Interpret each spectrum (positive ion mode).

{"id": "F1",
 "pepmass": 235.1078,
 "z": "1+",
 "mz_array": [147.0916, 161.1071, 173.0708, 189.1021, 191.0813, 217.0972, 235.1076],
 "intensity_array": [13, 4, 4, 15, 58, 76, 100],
 "ann": ["C9H11N2+", "C10H13N2+", "C10H9N2O+", "C11H13N2O+", "C10H11N2O2+", "C12H13N2O2+", "C12H15N2O3+ precursor"]}
Assignment: Composition C12H15N2O3+; not identified further. Confidence 1.00. tR 174 s.

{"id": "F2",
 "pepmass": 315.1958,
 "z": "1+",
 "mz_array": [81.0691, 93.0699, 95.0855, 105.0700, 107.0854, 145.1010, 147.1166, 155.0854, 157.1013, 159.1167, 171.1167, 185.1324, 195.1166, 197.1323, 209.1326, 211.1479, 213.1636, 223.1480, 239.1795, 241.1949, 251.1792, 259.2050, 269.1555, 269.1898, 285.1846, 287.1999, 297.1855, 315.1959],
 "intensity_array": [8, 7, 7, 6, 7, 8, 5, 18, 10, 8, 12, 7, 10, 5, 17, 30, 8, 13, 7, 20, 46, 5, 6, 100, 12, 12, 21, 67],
 "ann": ["C6H9+", "C7H9+", "C7H11+", "C8H9+", "C8H11+", "C11H13+", "C11H15+", "C12H11+", "C12H13+", "C12H15+", "C13H15+", "C14H17+", "C15H15+", "C15H17+", "C16H17+", "C16H19+", "", "C17H19+", "", "C18H25+", "C19H23+", "", "", "C19H25O+", "", "C19H27O2+", "C20H25O2+", "C20H27O3+ precursor"]}
Assignment: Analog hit: 7beta,18-Dihydroxykaurenolide | C=C1CC23CC1CCC2C1(C)CCCC2(CO)C(=O)OC(C21)C3O | [M+H]+ | delta -18.0106 | -H2O. (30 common, 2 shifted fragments) Ion formula C20H27O3+. The link is tentative. tR 183 s.

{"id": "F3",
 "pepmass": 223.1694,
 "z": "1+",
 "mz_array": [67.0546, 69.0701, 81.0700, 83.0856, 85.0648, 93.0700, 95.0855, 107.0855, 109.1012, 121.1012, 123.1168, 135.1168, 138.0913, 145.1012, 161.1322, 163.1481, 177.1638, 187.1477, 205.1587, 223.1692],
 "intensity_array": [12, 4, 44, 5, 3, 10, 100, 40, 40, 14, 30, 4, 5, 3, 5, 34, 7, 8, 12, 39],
 "ann": ["C5H7+", "", "C6H9+", "C6H11+", "", "C7H9+", "C7H11+", "C8H11+", "C8H13+", "C9H13+", "C9H15+", "", "", "", "C12H17+", "C12H19+", "C13H21+", "C14H19+", "C14H21O+", "C14H23O2+ precursor"]}
Assignment: Composition C14H23O2+; not identified further. Confidence 1.00. tR 157 s.

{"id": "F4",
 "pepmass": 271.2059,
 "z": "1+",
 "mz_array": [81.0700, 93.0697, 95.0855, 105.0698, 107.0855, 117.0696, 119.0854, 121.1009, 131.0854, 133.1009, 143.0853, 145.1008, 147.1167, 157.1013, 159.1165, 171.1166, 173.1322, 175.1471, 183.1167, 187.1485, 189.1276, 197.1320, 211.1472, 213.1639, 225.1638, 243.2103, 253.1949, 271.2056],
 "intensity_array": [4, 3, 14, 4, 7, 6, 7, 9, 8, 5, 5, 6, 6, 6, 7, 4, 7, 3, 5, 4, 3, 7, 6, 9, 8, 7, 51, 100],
 "ann": ["C6H9+", "C7H9+", "C7H11+", "C8H9+", "C8H11+", "C9H9+", "C9H11+", "C9H13+", "C10H11+", "C10H13+", "C11H11+", "C11H13+", "C11H15+", "C12H13+", "C12H15+", "C13H15+", "C13H17+", "C13H19+", "C14H15+", "C14H19+", "C13H17O+", "C15H17+", "C16H19+", "C16H21+", "C17H21+", "C18H27+", "C19H25+", "C19H27O+ precursor"]}
Assignment: Composition C19H27O+; not identified further. Confidence 1.00. tR 179 s.

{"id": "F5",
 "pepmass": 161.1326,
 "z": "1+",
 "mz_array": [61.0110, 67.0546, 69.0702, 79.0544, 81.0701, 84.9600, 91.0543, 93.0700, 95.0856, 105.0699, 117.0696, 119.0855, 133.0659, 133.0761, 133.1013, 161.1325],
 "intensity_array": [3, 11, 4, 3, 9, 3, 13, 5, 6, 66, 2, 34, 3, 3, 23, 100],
 "ann": ["", "C5H7+", "C5H9+", "C6H7+", "C6H9+", "", "C7H7+", "C7H9+", "C7H11+", "C8H9+", "", "C9H11+", "", "", "C10H13+", "C12H17+ precursor"]}
Assignment: Composition C12H17+; not identified further. Confidence 0.99. tR 177 s.

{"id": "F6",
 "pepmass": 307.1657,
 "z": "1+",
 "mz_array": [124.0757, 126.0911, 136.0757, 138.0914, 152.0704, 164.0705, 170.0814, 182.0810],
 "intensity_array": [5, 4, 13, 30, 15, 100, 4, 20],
 "ann": ["C7H10NO+", "C7H12NO+", "C8H10NO+", "C8H12NO+", "C8H10NO2+", "C9H10NO2+", "", "C9H12NO3+"]}
Assignment: Composition C16H23N2O4+; not identified further. Confidence 0.99. tR 187 s.

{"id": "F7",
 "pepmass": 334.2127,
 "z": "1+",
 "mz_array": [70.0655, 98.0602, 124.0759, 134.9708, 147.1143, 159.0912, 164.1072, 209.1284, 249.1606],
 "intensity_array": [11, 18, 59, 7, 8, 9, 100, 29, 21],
 "ann": ["C4H8N+", "C5H8NO+", "C7H10NO+", "", "", "C10H11N2+", "C10H14NO+", "C11H17N2O2+", "C14H21N2O2+"]}
Assignment: Likely formula C18H27N3O3 ([M+H]+, ion C18H28N3O3+). Confidence 0.91. tR 172 s.
Ranked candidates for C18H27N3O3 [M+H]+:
- 7% O=C1CCCN1C=CCC(CCN1CCCC1=O)N1CCCC1=O (in silico)
- 3% O=C1CCCN1C1CC(N2CCCC2=O)CC(N2CCCC2=O)C1 (in silico)
- 90% none of these

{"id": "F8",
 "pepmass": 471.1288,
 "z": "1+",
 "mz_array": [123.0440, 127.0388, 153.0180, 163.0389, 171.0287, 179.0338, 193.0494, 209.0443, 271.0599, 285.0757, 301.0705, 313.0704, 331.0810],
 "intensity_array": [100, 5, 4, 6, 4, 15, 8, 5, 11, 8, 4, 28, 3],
 "ann": ["C7H7O2+", "C6H7O3+", "C7H5O4+", "C9H7O3+", "", "C9H7O4+", "C10H9O4+", "C10H9O5+", "C15H11O5+", "C16H13O5+", "C16H13O6+", "C17H13O6+", ""]}
Assignment: Likely formula C24H22O10 ([M+H]+, ion C24H23O10+). Confidence 0.97. tR 158 s.

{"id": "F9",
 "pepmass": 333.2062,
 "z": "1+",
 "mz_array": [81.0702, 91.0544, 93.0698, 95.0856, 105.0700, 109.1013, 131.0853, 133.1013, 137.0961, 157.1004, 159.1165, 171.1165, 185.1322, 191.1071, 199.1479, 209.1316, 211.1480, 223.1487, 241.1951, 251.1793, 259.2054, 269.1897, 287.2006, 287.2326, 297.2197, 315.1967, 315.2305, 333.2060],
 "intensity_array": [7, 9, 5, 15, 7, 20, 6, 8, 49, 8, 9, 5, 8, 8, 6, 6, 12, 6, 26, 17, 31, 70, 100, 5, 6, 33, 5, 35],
 "ann": ["C6H9+", "C7H7+", "C7H9+", "C7H11+", "C8H9+", "C8H13+", "C10H11+", "C10H13+", "C9H13O+", "C12H13+", "C12H15+", "C13H15+", "C14H17+", "C12H15O2+", "C15H19+", "", "C16H19+", "C17H19+", "C18H25+", "C19H23+", "C18H27O+", "C19H25O+", "C19H27O2+", "", "", "", "", "C20H29O4+ precursor"]}
Assignment: Composition C20H29O4+; not identified further. Confidence 1.00. tR 184 s.

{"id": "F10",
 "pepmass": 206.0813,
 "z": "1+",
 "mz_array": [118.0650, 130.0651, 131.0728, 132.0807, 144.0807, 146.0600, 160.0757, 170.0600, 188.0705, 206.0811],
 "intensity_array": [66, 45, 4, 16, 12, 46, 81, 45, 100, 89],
 "ann": ["C8H8N+ from *c1c[nH]c2ccccc12", "C9H8N+ indolylmethyl (quinolinium)", "", "C9H10N+ from *Cc1c[nH]c2ccccc12", "C10H10N+", "C9H8NO+", "C10H10NO+", "C11H8NO+", "C11H10NO2+", "C11H12NO3+ precursor"]}
Assignment: [M+H]+, C11H11NO3, O=C(O)C(O)Cc1c[nH]c2ccccc12, Indolelactic acid [level 2] Stereochemistry is not determined. Belongs to Organoheterocyclic compounds / Indoles and derivatives. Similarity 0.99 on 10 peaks. tR 171 s.

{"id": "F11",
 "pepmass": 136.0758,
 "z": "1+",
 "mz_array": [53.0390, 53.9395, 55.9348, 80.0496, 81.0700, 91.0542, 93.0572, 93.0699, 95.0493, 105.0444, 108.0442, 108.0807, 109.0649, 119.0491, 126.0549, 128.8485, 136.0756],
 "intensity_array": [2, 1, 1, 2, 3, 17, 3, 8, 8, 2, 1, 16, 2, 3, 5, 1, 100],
 "ann": ["C4H5+", "", "", "C5H6N+", "C6H9+", "C7H7+", "", "C7H9+", "C6H7O+", "", "C6H6NO+", "C7H10N+", "C7H9O+", "C8H7O+", "", "", "C8H10NO+ precursor"]}
Assignment: Composition C8H10NO+; not identified further. Confidence 1.00. tR 170 s.

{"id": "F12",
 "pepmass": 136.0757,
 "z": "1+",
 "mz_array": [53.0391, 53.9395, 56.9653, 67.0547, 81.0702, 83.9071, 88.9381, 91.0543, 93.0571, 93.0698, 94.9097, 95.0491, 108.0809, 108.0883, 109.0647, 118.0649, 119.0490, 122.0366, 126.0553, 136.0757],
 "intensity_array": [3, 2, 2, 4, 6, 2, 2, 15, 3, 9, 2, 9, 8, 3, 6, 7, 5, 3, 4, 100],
 "ann": ["C4H5+", "", "", "C5H7+", "C6H9+", "", "", "C7H7+", "", "C7H9+", "", "C6H7O+", "C7H10N+", "", "C7H9O+", "C8H8N+", "C8H7O+", "", "", "C8H10NO+ precursor"]}
Assignment: Composition C8H10NO+; not identified further. Confidence 1.00. tR 193 s.

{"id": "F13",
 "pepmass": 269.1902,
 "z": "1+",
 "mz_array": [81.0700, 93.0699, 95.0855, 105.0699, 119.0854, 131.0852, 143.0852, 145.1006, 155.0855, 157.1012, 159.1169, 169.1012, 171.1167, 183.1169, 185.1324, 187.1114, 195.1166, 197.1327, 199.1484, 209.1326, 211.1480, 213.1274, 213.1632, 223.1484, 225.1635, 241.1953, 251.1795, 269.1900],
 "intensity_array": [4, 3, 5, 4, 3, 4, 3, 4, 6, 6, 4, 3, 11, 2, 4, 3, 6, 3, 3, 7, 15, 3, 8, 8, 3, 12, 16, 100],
 "ann": ["C6H9+", "C7H9+", "C7H11+", "C8H9+", "C9H11+", "C10H11+", "C11H11+", "C11H13+", "C12H11+", "C12H13+", "C12H15+", "C13H13+", "C13H15+", "C14H15+", "C14H17+", "C13H15O+", "C15H15+", "C15H17+", "C15H19+", "C16H17+", "C16H19+", "C15H17O+", "C16H21+", "C17H19+", "C17H21+", "C18H25+", "C19H23+", "C19H25O+ precursor"]}
Assignment: Composition C19H25O+; not identified further. Confidence 1.00. Co-elutes with F9, which gives this ion as a fragment: possibly formed in the source. tR 184 s.

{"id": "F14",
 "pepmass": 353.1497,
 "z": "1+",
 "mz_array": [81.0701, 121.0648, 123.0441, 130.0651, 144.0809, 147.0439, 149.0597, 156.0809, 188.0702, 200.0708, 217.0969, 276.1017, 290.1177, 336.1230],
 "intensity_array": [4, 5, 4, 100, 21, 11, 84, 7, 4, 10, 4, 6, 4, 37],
 "ann": ["", "", "C7H7O2+", "C9H8N+", "C10H10N+", "C9H7O2+", "C9H9O2+", "C11H10N+", "C11H10NO2+", "C12H10NO2+", "C12H13N2O2+", "C18H14NO2+", "C19H16NO2+", "C20H18NO4+"]}
Assignment: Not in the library, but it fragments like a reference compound (O=C(O)C(Cc1c[nH]c2ccccc12)NCC=Cc1ccccc1) offset by +31.9898 = +O2. (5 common, 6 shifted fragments) So [M+H]+ of C20H20N2O4. Reads as two more oxygens. The link is tentative. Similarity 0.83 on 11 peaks. tR 176 s.

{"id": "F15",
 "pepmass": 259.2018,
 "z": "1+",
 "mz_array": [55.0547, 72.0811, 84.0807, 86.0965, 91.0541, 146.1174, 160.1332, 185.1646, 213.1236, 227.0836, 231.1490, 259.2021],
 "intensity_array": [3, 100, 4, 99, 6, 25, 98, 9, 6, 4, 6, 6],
 "ann": ["", "C4H10N+", "", "C5H12N+", "C7H7+", "C7H16NO2+", "C8H18NO2+", "C10H21N2O+", "", "", "", "C13H27N2O3+ precursor"]}
Assignment: Likely formula C13H26N2O3 ([M+H]+, ion C13H27N2O3+). Confidence 0.99. tR 190 s.
Ranked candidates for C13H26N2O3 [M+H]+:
- 13% CCOC(=O)C(NC(=O)C(N)C(C)C)C(C)CC (in silico)
- 87% none of these

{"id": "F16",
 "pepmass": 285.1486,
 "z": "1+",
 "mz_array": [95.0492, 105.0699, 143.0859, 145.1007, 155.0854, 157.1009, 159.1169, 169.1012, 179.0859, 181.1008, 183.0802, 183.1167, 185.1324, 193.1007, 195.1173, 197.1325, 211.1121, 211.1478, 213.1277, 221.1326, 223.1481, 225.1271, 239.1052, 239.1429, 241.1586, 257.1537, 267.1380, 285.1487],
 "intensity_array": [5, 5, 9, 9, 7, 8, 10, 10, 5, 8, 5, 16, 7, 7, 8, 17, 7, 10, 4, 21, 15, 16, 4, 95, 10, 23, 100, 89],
 "ann": ["C6H7O+", "C8H9+", "C11H11+", "C11H13+", "C12H11+", "C12H13+", "C12H15+", "C13H13+", "C14H11+", "C14H13+", "C13H11O+", "C14H15+", "C14H17+", "C15H13+", "C15H15+", "C15H17+", "C15H15O+", "C16H19+", "C15H17O+", "C17H17+", "C17H19+", "C16H17O+", "", "C17H19O+", "C17H21O+", "C17H21O2+", "C18H19O2+", "C18H21O3+ precursor"]}
Assignment: Composition C18H21O3+; not identified further. Confidence 1.00. tR 180 s.

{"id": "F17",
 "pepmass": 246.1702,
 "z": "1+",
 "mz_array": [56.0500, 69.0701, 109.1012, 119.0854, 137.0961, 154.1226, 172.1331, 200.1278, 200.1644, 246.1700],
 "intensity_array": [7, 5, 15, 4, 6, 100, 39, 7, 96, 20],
 "ann": ["C3H6N+", "C5H9+", "C8H13+", "", "C9H13O+", "C9H16NO+", "C9H18NO2+", "C10H18NO3+", "C11H22NO2+", "C12H24NO4+ precursor"]}
Assignment: Composition C12H24NO4+; not identified further. Likely class: Carboxylic acids and derivatives. Confidence 1.00. tR 182 s.

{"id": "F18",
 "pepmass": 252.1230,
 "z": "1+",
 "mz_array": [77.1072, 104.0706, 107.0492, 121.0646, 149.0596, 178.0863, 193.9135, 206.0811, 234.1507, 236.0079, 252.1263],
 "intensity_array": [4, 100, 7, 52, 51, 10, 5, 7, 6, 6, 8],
 "ann": ["", "C4H10NO2+", "C7H7O+", "C8H9O+", "C9H9O2+", "C10H12NO2+", "", "C11H12NO3+", "", "", ""]}
Assignment: Likely formula C13H17NO4 ([M+H]+, ion C13H18NO4+). Confidence 0.99. tR 187 s.
Ranked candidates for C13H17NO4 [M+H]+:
- 45% ethyl 2-[3-(2-hydroxyphenyl)propanoylamino]acetate, CCOC(=O)CNC(=O)CCc1ccccc1O
- 55% none of these

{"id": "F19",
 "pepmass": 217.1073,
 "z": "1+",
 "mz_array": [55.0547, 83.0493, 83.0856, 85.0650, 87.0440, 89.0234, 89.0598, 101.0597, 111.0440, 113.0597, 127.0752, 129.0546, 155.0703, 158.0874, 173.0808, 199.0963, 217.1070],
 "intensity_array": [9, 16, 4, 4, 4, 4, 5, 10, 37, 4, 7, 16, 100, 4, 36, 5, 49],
 "ann": ["C4H7+", "C5H7O+", "C6H11+", "", "", "", "C4H9O2+", "C5H9O2+", "C6H7O2+", "", "C7H11O2+", "C6H9O3+", "C8H11O3+", "", "C8H13O4+", "C10H15O4+", "C10H17O5+ precursor"]}
Assignment: Composition C10H17O5+; not identified further. Confidence 0.99. tR 166 s.

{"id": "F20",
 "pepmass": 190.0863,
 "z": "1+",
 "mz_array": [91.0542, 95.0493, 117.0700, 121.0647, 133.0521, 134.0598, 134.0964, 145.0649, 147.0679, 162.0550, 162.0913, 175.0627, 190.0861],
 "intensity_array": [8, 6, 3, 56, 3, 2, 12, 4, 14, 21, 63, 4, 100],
 "ann": ["C7H7+", "C6H7O+", "C9H9+", "C8H9O+", "", "", "C9H12N+", "C10H9O+", "C9H9NO+•", "C9H8NO2+", "C10H12NO+", "", "C11H12NO2+ precursor"]}
Assignment: Composition C11H12NO2+; not identified further. Confidence 1.00. tR 188 s.

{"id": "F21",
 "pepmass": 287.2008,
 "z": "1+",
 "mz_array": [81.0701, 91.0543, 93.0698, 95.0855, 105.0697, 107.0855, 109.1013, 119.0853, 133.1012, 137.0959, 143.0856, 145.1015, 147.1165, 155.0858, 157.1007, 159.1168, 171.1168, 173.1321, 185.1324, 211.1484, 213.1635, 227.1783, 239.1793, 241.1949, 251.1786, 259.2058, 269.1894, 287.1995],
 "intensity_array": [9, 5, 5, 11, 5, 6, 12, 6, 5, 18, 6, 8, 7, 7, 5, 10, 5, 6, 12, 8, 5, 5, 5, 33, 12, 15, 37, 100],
 "ann": ["C6H9+", "C7H7+", "C7H9+", "C7H11+", "C8H9+", "C8H11+", "C8H13+", "C9H11+", "C10H13+", "C9H13O+", "C11H11+", "C11H13+", "C11H15+", "C12H11+", "C12H13+", "C12H15+", "C13H15+", "C13H17+", "C14H17+", "C16H19+", "C16H21+", "", "C18H23+", "C18H25+", "C19H23+", "C18H27O+", "C19H25O+", "C19H27O2+ precursor"]}
Assignment: Composition C19H27O2+; not identified further. Confidence 0.99. tR 184 s.

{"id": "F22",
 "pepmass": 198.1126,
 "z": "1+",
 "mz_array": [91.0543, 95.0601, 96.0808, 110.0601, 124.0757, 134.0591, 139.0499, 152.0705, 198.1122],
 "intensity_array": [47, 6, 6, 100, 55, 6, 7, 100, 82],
 "ann": ["C7H7+", "", "C6H10N+", "C6H8NO+", "C7H10NO+", "C8H8NO+", "", "C8H10NO2+", "C10H16NO3+ precursor"]}
Assignment: Composition C10H16NO3+; not identified further. Confidence 0.97. tR 171 s.

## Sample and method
Source given for the study: environmental samples
Mass spectrometer: Q Exactive
This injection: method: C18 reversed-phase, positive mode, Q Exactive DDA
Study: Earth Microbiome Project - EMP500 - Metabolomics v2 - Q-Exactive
